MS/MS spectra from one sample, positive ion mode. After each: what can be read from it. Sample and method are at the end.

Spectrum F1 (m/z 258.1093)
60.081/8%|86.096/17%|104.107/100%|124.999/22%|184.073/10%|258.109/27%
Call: Unassigned. It comes off at 36 s.

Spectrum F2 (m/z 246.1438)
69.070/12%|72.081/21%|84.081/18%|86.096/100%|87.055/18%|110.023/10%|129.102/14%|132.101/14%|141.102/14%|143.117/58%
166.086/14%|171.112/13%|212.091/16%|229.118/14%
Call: C10H20N3O4+; most likely C10H19N3O4 as [M+H]+. No structure assigned. Class: Carboxylic acids and derivatives. Confidence 0.96. It comes off at 35 s.
Assigned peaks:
  69.070 C5H9+
  72.081 C4H10N+
  84.081 C5H10N+
  86.096 C5H12N+
  87.055 C3H7N2O+
  110.023 C5H4NO2+
  129.102 C6H13N2O+
  132.101 C6H14NO2+
  141.102 C7H13N2O+
  143.117 C7H15N2O+
  166.086 C9H12NO2+ loss of CH8N2O2
  171.112 C8H15N2O2+ loss of C2H5NO2
  229.118 C10H17N2O4+ loss of NH3

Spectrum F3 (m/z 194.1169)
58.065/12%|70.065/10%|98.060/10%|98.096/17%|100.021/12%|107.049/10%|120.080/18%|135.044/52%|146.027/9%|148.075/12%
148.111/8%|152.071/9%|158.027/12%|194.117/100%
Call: Ion formula C11H16NO2+; adduct and structure open. Confidence 0.98. It comes off at 31 s.
Candidates, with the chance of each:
  2-phenyl-2-(propylamino)acetic acid, CCCNC(C(=O)O)c1ccccc1 as [M+H]+ (0.07)
  isoproterenol, CC(C)NCC(O)c1ccc(O)c(O)c1 as [M+H-H2O]+ (0.04)
  2-phenyl-2-(propan-2-ylamino)acetic acid, CC(C)NC(C(=O)O)c1ccccc1 as [M+H]+ (0.04)
  something else (0.85)
Assigned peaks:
  58.065 C3H8N+
  70.065 C4H8N+
  98.060 C5H8NO+ loss of C6H8O
  98.096 C6H12N+ loss of C5H4O2
  107.049 C7H7O+ loss of C4H9NO
  120.080 C8H10N+ loss of C3H6O2
  135.044 C8H7O2+ loss of C3H9N
  148.075 C9H10NO+ loss of C2H6O
  148.111 C10H14N+ loss of CH2O2
  152.071 C8H10NO2+ loss of C3H6
  194.117 C11H16NO2+ precursor

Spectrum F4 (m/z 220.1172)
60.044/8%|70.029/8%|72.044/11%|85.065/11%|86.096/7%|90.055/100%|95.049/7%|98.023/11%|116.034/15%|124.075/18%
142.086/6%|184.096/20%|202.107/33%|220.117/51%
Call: Level 2: pantothenic acid | C9H17NO5 | [M+H]+ | CC(C)(CO)C(O)C(=O)NCCC(=O)O. Class: Organic oxygen compounds / Organooxygen compounds. It comes off at 33 s.
Assigned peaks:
  70.029 C3H4NO+
  72.044 C3H6NO+
  85.065 C5H9O+
  86.096 C5H12N+
  90.055 C3H8NO2+
  95.049 C6H7O+
  98.023 C4H4NO2+
  116.034 C4H6NO3+
  124.075 C7H10NO+ loss of C2H8O4
  142.086 C7H12NO2+ loss of C2H6O3
  184.096 C9H14NO3+ loss of 2 H2O
  202.107 C9H16NO4+ loss of H2O
  220.117 C9H18NO5+ precursor

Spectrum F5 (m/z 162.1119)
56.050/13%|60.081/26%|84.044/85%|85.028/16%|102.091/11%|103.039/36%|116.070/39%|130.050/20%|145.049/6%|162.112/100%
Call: Ion formula C7H16NO3+; adduct and structure open. Class: Organonitrogen compounds. Confidence 1.00. It comes off at 38 s.
Assigned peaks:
  56.050 C3H6N+
  60.081 C3H10N+
  84.044 C4H6NO+ loss of C3H10O2
  85.028 C4H5O2+ loss of C3H11NO
  102.091 C5H12NO+ loss of C2H4O2
  103.039 C4H7O3+ loss of C3H9N
  116.070 C5H10NO2+ loss of C2H6O
  162.112 C7H16NO3+ precursor

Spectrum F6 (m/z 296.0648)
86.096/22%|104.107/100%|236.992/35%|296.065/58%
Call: Best structure, with high confidence: Glycero-3-phosphocholine, C[N+](C)(C)CCOP(=O)([O-])OCC(O)CO (C8H20NO6P, [M+K]+). Class: Glycerophospholipids. Confidence 0.95. It comes off at 25 s.
Candidates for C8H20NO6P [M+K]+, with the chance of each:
  Glycero-3-phosphocholine, C[N+](C)(C)CCOP(=O)([O-])OCC(O)CO (0.95)
  something else (0.05)
Assigned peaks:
  86.096 C5H12N+
  104.107 C5H14NO+ choline
  236.992 C5H11KO6P+ loss of C3H9N
  296.065 C8H20KNO6P+ precursor

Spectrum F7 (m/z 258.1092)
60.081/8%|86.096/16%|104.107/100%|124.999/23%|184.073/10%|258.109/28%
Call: Unassigned. It comes off at 26 s.

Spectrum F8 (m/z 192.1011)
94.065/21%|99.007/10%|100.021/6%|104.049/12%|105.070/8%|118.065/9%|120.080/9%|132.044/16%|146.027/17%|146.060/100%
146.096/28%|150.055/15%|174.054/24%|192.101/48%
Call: Ion formula C11H14NO2+; adduct and structure open. Confidence 0.91. It comes off at 37 s.
Assigned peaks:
  94.065 C6H8N+ loss of C5H6O2
  104.049 C7H6N+ loss of C4H8O2
  105.070 C8H9+ loss of C3H5NO2
  118.065 C8H8N+ loss of C3H6O2
  120.080 C8H10N+ loss of C3H4O2
  132.044 C8H6NO+ loss of C3H8O
  146.060 C9H8NO+ loss of C2H6O
  146.096 C10H12N+ loss of CH2O2
  150.055 C8H8NO2+ loss of C3H6
  192.101 C11H14NO2+ precursor

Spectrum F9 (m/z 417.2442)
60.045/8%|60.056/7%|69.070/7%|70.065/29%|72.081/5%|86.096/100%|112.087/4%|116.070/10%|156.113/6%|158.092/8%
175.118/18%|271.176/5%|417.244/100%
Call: C17H33N6O6+; most likely C17H32N6O6 as [M+H]+. No structure assigned. Class: Polypeptides. Confidence 1.00. It comes off at 40 s.
Assigned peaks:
  60.045 C2H6NO+
  69.070 C5H9+
  70.065 C4H8N+
  72.081 C4H10N+
  86.096 C5H12N+
  112.087 C5H10N3+
  116.070 C5H10NO2+
  156.113 C7H14N3O+
  158.092 C6H12N3O2+
  175.118 C6H15N4O2+
  271.176 C12H23N4O3+
  417.244 C17H33N6O6+ precursor

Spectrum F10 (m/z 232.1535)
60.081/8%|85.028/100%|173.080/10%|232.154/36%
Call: Lipid: CAR 4:0 (C11H21NO4, [M+H]+). It comes off at 35 s.
Assigned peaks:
  60.081 C3H10N+
  85.028 C4H5O2+
  173.080 C8H13O4+ loss of C3H9N
  232.154 C11H22NO4+ precursor

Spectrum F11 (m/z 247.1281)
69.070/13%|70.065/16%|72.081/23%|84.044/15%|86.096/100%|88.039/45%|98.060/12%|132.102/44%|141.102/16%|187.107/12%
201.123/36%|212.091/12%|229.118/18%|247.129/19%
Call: C10H19N2O5+; most likely C10H18N2O5 as [M+H]+. No structure assigned. Class: Carboxylic acids and derivatives. Confidence 0.98. It comes off at 50 s.
Candidates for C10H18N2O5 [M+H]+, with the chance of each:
  Asp-Ile, CCC(C)C(NC(=O)C(N)CC(=O)O)C(=O)O (0.24)
  aspartylleucine, CC(C)CC(NC(=O)C(N)CC(=O)O)C(=O)O (0.12)
  something else (0.64)
Assigned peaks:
  69.070 C5H9+
  70.065 C4H8N+
  72.081 C4H10N+
  84.044 C4H6NO+
  86.096 C5H12N+
  88.039 C3H6NO2+
  98.060 C5H8NO+
  132.102 C6H14NO2+
  141.102 C7H13N2O+
  187.107 C8H15N2O3+ loss of C2H4O2
  201.123 C9H17N2O3+ loss of CH2O2
  212.091 C10H14NO4+ loss of H2O + NH3
  229.118 C10H17N2O4+ loss of H2O
  247.129 C10H19N2O5+ precursor

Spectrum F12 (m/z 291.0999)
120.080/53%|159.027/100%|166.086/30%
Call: No annotation. It comes off at 37 s.

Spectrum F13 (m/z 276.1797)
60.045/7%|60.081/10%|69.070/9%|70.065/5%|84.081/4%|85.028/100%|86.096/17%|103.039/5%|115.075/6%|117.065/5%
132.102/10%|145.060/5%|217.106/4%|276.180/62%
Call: Fragments are those of a acylcarnitine. Mass fits CAR 6:0;O, C13H25NO5, as [M+H]+. The places of the oxygens and of any double bond are not determined. It comes off at 45 s.
Assigned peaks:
  60.045 C2H6NO+
  60.081 C3H10N+
  69.070 C5H9+
  70.065 C4H8N+
  84.081 C5H10N+
  85.028 C4H5O2+
  86.096 C5H12N+
  103.039 C4H7O3+
  115.075 C6H11O2+
  132.102 C6H14NO2+
  217.106 C10H17O5+ loss of C3H9N
  276.180 C13H26NO5+ precursor

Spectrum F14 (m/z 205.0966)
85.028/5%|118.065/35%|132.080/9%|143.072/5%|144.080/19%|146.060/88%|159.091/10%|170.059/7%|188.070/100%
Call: C11H12N2O2, seen as [M+H]+. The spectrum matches Tryptophan, NC(Cc1c[nH]c2ccccc12)C(=O)O (MSI level 2). Compound class: Organoheterocyclic compounds > Indoles and derivatives. It comes off at 40 s.
Assigned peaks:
  118.065 C8H8N+ loss of C3H5NO2
  132.080 C9H10N+ loss of C2H3NO2
  144.080 C10H10N+ loss of CH3NO2
  146.060 C9H8NO+ loss of C2H5NO
  159.091 C10H11N2+ tryptophan immonium
  170.059 C11H8NO+ loss of H2O + NH3
  188.070 C11H10NO2+ loss of NH3

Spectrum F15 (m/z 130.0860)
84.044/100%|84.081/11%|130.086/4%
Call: Ion formula C6H12NO2+; adduct and structure open. Confidence 1.00. It comes off at 48 s.
Assigned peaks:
  84.044 C4H6NO+ loss of C2H6O
  84.081 C5H10N+ loss of CH2O2
  130.086 C6H12NO2+ precursor

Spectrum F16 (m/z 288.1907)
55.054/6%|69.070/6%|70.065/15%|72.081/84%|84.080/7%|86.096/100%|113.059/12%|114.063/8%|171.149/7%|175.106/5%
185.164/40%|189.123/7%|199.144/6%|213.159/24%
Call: C13H26N3O4+; most likely C13H25N3O4 as [M+H]+. No structure assigned. Class: Polypeptides. Confidence 0.98. It comes off at 38 s.
Candidates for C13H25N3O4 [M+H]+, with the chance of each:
  Ile-Val-Gly, CCC(C)C(N)C(=O)NC(C(=O)NCC(=O)O)C(C)C (0.43)
  Val-Ile-Gly, CCC(C)C(NC(=O)C(N)C(C)C)C(=O)NCC(=O)O (0.04)
  something else (0.53)
Assigned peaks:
  55.054 C4H7+
  69.070 C5H9+
  70.065 C4H8N+
  72.081 C4H10N+
  84.080 C5H10N+
  86.096 C5H12N+
  113.059 C6H9O2+
  171.149 C9H19N2O+
  185.164 C10H21N2O+
  189.123 C8H17N2O3+ loss of C5H9NO
  199.144 C10H19N2O2+ loss of C3H7NO2
  213.159 C11H21N2O2+ loss of C2H5NO2

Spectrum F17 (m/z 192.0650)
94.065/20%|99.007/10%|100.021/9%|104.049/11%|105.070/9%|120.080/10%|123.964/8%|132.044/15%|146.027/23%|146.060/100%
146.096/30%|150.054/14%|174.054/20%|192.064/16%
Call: Ion formula C10H10NO3+; adduct and structure open. Confidence 0.95. It comes off at 37 s.
Assigned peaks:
  94.065 C6H8N+ loss of C4H2O3
  99.007 C4H3O3+ loss of C6H7N
  104.049 C7H6N+ loss of C3H4O3
  105.070 C8H9+ loss of C2HNO3
  120.080 C8H10N+ loss of C2O3
  132.044 C8H6NO+ loss of C2H4O2
  146.060 C9H8NO+ loss of CH2O2
  150.054 C8H8NO2+ loss of C2H2O
  174.054 C10H8NO2+ loss of H2O
  192.064 C10H10NO3+ precursor

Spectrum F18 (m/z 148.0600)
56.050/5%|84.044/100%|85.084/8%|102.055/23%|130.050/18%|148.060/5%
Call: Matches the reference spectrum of glutamic acid. Formula C5H9NO4, ion [M+H]+, structure NC(CCC(=O)O)C(=O)O. Class: Carboxylic acids and derivatives. It comes off at 49 s.
Assigned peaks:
  56.050 C3H6N+ loss of C2H4O4
  84.044 C4H6NO+ loss of CH2O2 + H2O
  102.055 C4H8NO2+ loss of CH2O2
  130.050 C5H8NO3+ loss of H2O
  148.060 C5H10NO4+ precursor

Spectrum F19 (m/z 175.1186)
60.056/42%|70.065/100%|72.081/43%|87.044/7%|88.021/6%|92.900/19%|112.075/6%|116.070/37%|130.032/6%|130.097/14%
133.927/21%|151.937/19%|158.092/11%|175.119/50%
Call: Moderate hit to Arginine, N=C(N)NCCCC(N)C(=O)O; C6H14N4O2 as [M+H]+. The formula is firmer than the structure. (Organic acids and derivatives / Carboxylic acids and derivatives). It comes off at 48 s.
Assigned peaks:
  70.065 C4H8N+
  72.081 C4H10N+
  116.070 C5H10NO2+ loss of CH5N3
  130.097 C5H12N3O+ loss of CH3NO
  158.092 C6H12N3O2+ loss of NH3
  175.119 C6H15N4O2+ precursor

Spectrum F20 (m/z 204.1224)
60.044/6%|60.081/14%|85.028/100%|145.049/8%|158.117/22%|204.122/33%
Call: Level 2: Acetylcarnitine | C9H17NO4 | [M+H]+ | CC(=O)OC(CC(=O)[O-])C[N+](C)(C)C. (Lipids and lipid-like molecules > Fatty Acyls). It comes off at 27 s.
Assigned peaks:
  60.081 C3H10N+ protonated trimethylamine
  85.028 C4H5O2+ acylcarnitine marker
  145.049 C6H9O4+ loss of C3H9N
  204.122 C9H18NO4+ precursor

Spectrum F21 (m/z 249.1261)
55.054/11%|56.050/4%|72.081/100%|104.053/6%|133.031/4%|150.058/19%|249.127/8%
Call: C10H20N2O3S, [M+H]+, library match (level 2). SMILES CSCCC(NC(=O)C(N)C(C)C)C(=O)O. Belongs to Organic acids and derivatives > Carboxylic acids and derivatives. It comes off at 43 s.
Assigned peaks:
  55.054 C4H7+
  56.050 C3H6N+
  72.081 C4H10N+ valine immonium
  104.053 C4H10NS+
  133.031 C5H9O2S+
  150.058 C5H12NO2S+ loss of C5H9NO
  249.127 C10H21N2O3S+ precursor

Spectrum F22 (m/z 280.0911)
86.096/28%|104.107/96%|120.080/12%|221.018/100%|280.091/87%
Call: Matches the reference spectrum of Glycero-3-phosphocholine. Formula C8H20NO6P, ion [M+Na]+, structure C[N+](C)(C)CCOP(=O)([O-])OCC(O)CO. Belongs to Lipids and lipid-like molecules / Glycerophospholipids. It comes off at 36 s.
Assigned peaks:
  86.096 C5H12N+
  104.107 C5H14NO+ choline
  221.018 C5H11NaO6P+ loss of C3H9N
  280.091 C8H20NNaO6P+ precursor

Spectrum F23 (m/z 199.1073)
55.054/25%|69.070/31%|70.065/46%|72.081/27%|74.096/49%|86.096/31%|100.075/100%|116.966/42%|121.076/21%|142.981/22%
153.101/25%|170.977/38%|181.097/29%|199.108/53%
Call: Ion formula C9H15N2O3+; adduct and structure open. Confidence 0.99. It comes off at 47 s.
Assigned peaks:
  55.054 C4H7+
  69.070 C5H9+
  70.065 C4H8N+
  72.081 C4H10N+
  74.096 C4H12N+
  86.096 C5H12N+
  100.075 C5H10NO+ loss of C4H5NO2
  121.076 C7H9N2+ loss of C2H6O3
  153.101 C8H13N2O+ loss of CH2O2
  181.097 C9H13N2O2+ loss of H2O
  199.108 C9H15N2O3+ precursor

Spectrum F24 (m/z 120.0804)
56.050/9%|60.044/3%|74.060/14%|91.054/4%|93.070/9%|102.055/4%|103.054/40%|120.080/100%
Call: Ion formula C8H10N+; adduct and structure open. Confidence 1.00. It comes off at 46 s.
Assigned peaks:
  56.050 C3H6N+ loss of C5H4
  91.054 C7H7+ loss of CH3N
  93.070 C7H9+ loss of HCN
  103.054 C8H7+ loss of NH3
  120.080 C8H10N+ precursor

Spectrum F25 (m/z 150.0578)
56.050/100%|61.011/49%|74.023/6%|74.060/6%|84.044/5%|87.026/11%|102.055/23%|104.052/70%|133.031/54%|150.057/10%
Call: Level 2: Methionine | C5H11NO2S | [M+H]+ | CSCCC(N)C(=O)O. Belongs to Carboxylic acids and derivatives. It comes off at 30 s.
Assigned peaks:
  56.050 C3H6N+ loss of C2H6O2S
  61.011 C2H5S+ loss of C3H7NO2
  74.023 C2H4NO2+ loss of C3H8S
  74.060 C3H8NO+ loss of C2H4OS
  84.044 C4H6NO+ loss of CH6OS
  87.026 C4H7S+ loss of CH5NO2
  102.055 C4H8NO2+ loss of CH4S
  104.052 C4H10NS+ loss of CH2O2
  133.031 C5H9O2S+ loss of NH3
  150.057 C5H12NO2S+ precursor

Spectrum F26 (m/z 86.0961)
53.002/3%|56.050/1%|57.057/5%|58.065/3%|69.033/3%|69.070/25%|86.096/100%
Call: Ion formula C5H12N+; adduct and structure open. Confidence 1.00. It comes off at 33 s.
Assigned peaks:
  56.050 C3H6N+ loss of C2H6
  58.065 C3H8N+ loss of C2H4
  69.070 C5H9+ loss of NH3
  86.096 C5H12N+ precursor

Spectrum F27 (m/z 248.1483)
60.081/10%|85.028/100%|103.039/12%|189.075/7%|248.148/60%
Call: [M+H]+ of CAR 4:0;O, C11H21NO5; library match, given at the level the spectrum supports. Class: acylcarnitine. It comes off at 22 s.
Assigned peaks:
  60.081 C3H10N+
  85.028 C4H5O2+
  103.039 C4H7O3+
  189.075 C8H13O5+ loss of C3H9N
  248.148 C11H22NO5+ precursor

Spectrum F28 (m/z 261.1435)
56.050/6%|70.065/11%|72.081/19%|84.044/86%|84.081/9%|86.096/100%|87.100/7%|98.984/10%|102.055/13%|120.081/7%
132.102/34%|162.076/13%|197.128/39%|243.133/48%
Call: C11H21N2O5+; most likely C11H20N2O5 as [M+H]+. No structure assigned. Class: Carboxylic acids and derivatives. Confidence 0.97. It comes off at 40 s.
Candidates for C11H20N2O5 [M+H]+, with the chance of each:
  glutamylisoleucine, CCC(C)C(NC(=O)C(N)CCC(=O)O)C(=O)O (0.43)
  Glu-Leu, CC(C)CC(NC(=O)C(N)CCC(=O)O)C(=O)O (0.03)
  gamma-Glu-Ile, CCC(C)C(NC(=O)CCC(N)C(=O)O)C(=O)O (0.03)
  something else (0.51)
Assigned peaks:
  56.050 C3H6N+
  70.065 C4H8N+
  72.081 C4H10N+
  84.044 C4H6NO+
  84.081 C5H10N+
  86.096 C5H12N+
  102.055 C4H8NO2+
  120.081 C8H10N+
  132.102 C6H14NO2+
  162.076 C6H12NO4+ loss of C5H9NO
  197.128 C10H17N2O2+ loss of CH2O2 + H2O
  243.133 C11H19N2O4+ loss of H2O

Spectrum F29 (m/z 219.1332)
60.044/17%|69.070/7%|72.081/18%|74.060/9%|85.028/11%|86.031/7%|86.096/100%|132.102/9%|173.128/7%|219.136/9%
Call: C9H19N2O4+; most likely C9H18N2O4 as [M+H]+. No structure assigned. Class: Carboxylic acids and derivatives. Confidence 0.97. It comes off at 25 s.
Candidates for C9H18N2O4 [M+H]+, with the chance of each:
  isoleucylserine, CCC(C)C(N)C(=O)NC(CO)C(=O)O (0.26)
  Leu-Ser, CC(C)CC(N)C(=O)NC(CO)C(=O)O (0.06)
  something else (0.68)
Assigned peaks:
  60.044 C2H6NO+
  69.070 C5H9+
  72.081 C4H10N+
  74.060 C3H8NO+
  85.028 C4H5O2+
  86.096 C5H12N+
  132.102 C6H14NO2+ loss of C3H5NO2
  173.128 C8H17N2O2+ loss of CH2O2
  219.136 C9H19N2O4+ precursor

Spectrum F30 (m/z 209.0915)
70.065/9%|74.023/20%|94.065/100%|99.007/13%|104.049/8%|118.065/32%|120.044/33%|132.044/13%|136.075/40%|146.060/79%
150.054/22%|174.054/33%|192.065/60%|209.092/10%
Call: Level 2: Kynurenine | C10H12N2O3 | [M+H]+ | Nc1ccccc1C(=O)CC(N)C(=O)O. (Organooxygen compounds). It comes off at 28 s.
Assigned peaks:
  74.023 C2H4NO2+
  94.065 C6H8N+
  99.007 C4H3O3+
  104.049 C7H6N+
  118.065 C8H8N+ loss of C2H5NO3
  120.044 C7H6NO+ loss of C3H7NO2
  132.044 C8H6NO+ loss of C2H7NO2
  136.075 C8H10NO+ loss of C2H3NO2
  146.060 C9H8NO+ loss of CH5NO2
  150.054 C8H8NO2+ loss of C2H5NO
  174.054 C10H8NO2+ loss of H2O + NH3
  192.065 C10H10NO3+ loss of NH3
  209.092 C10H13N2O3+ precursor

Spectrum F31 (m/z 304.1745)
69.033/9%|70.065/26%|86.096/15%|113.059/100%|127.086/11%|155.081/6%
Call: Ion formula C14H26NO6+; adduct and structure open. Class: Carboxylic acids and derivatives. Confidence 0.97. It comes off at 43 s.
Assigned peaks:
  69.033 C4H5O+
  113.059 C6H9O2+

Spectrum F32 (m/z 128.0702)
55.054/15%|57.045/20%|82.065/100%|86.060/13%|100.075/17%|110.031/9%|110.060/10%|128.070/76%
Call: Ion formula C6H10NO2+; adduct and structure open. Confidence 1.00. It comes off at 35 s.
Assigned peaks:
  55.054 C4H7+ loss of C2H3NO2
  82.065 C5H8N+ loss of CH2O2
  86.060 C4H8NO+ loss of C2H2O
  100.075 C5H10NO+ loss of CO
  110.060 C6H8NO+ loss of H2O
  128.070 C6H10NO2+ precursor

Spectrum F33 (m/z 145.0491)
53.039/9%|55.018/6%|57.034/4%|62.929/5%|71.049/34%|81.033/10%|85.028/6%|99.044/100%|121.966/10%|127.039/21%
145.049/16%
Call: Ion formula C6H9O4+; adduct and structure open. Confidence 1.00. It comes off at 45 s.
Assigned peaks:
  53.039 C4H5+ loss of C2H4O4
  55.018 C3H3O+ loss of C3H6O3
  57.034 C3H5O+ loss of C3H4O3
  71.049 C4H7O+ loss of C2H2O3
  81.033 C5H5O+ loss of CH2O2 + H2O
  85.028 C4H5O2+ loss of C2H4O2
  99.044 C5H7O2+ loss of CH2O2
  127.039 C6H7O3+ loss of H2O
  145.049 C6H9O4+ precursor

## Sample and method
Species: Mus musculus
Mass spectrometer: Q Exactive
Study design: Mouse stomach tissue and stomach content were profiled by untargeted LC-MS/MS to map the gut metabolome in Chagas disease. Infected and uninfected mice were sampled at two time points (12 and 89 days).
This injection: stomach position: middle; method: C8 reverse phase, positive ESI, Q Exactive Plus, ddMS2; health: Chagas disease (infected); time: 12 days; material: stomach tissue
Title: Mice GIMap Stomach Positive
